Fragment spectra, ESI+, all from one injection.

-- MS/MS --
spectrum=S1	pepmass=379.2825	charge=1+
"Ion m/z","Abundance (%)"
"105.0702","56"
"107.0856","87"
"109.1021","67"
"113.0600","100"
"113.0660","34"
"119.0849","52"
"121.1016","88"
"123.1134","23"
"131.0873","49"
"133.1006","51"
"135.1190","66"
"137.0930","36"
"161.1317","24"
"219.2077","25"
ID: The ion is C23H39O4+. Another ion of the same compound would help confirm this. Elutes at 143 s. Collision energy 20.
Peak assignments: 105.0702 C8H9+; 107.0856 C8H11+; 109.1021 C8H13+; 113.0600 C6H9O2+; 119.0849 C9H11+; 133.1006 C10H13+; 161.1317 C12H17+

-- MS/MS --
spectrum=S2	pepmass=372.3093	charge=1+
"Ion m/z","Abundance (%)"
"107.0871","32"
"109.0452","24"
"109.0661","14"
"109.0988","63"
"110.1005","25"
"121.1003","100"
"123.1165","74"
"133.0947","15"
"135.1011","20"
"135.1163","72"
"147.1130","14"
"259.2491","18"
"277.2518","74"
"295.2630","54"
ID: The ion is C21H42NO4+. Elutes at 145 s. Collision energy 20.
Peak assignments: 135.1011 C6H15O3+; 277.2518 C19H33O+ (C2H9NO3 lost); 295.2630 C19H35O2+ (C2H7NO2 lost)

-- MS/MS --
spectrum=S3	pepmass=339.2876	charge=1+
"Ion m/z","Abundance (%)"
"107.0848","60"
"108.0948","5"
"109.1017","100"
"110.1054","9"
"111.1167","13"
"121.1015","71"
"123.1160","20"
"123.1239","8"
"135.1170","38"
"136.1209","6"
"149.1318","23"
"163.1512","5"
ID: Ion formula probably C21H39O3+. Elutes at 145 s. Collision energy 20.
Possible structures for C21H38O3 [M+H]+ (probability): Glycidyl oleate, CCCCCCCCC=CCCCCCCCC(=O)OCC1CO1 0.19; none of these 0.81
Peak assignments: 107.0848 C8H11+; 109.1017 C8H13+; 111.1167 C8H15+; 149.1318 C11H17+ (C10H22O3 lost)

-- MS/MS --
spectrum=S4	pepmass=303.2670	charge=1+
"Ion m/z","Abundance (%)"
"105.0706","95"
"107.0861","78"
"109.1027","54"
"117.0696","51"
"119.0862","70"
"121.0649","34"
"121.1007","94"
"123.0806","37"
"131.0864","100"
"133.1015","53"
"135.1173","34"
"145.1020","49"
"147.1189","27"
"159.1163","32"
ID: The ion is C21H35O+. Elutes at 146 s. Collision energy 20.
Peak assignments: 105.0706 C8H9+ (C13H26O lost); 107.0861 C8H11+ (C13H24O lost); 117.0696 C9H9+ (C12H26O lost); 119.0862 C9H11+ (C12H24O lost); 121.0649 C8H9O+ (C13H26 lost); 123.0806 C8H11O+ (C13H24 lost); 131.0864 C10H11+ (C11H24O lost); 133.1015 C10H13+ (C11H22O lost); 145.1020 C11H13+ (C10H22O lost); 159.1163 C12H15+ (C9H20O lost)

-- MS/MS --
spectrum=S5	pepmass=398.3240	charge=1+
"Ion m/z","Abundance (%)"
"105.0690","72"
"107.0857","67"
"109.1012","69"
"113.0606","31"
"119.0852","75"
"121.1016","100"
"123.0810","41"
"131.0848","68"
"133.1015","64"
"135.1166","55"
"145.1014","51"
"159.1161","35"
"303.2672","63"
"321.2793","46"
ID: Ion C23H44NO4+, likely [M+NH4]+ of C23H40O4; structure open. Elutes at 146 s. Collision energy 20.
Peak assignments: 105.0690 C8H9+; 107.0857 C8H11+; 109.1012 C8H13+; 113.0606 C6H9O2+; 119.0852 C9H11+; 123.0810 C8H11O+; 131.0848 C10H11+; 133.1015 C10H13+; 145.1014 C11H13+; 159.1161 C12H15+; 303.2672 C21H35O+ (C2H9NO3 lost); 321.2793 C21H37O2+ (C2H7NO2 lost)

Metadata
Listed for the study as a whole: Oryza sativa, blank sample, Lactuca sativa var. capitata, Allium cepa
Mass spectrometer: Waters Xevo G2 Q-Tof
Sample metadata: organism: Persea americana; tissue: fruit storage parenchyma(fruit flesh)
Project: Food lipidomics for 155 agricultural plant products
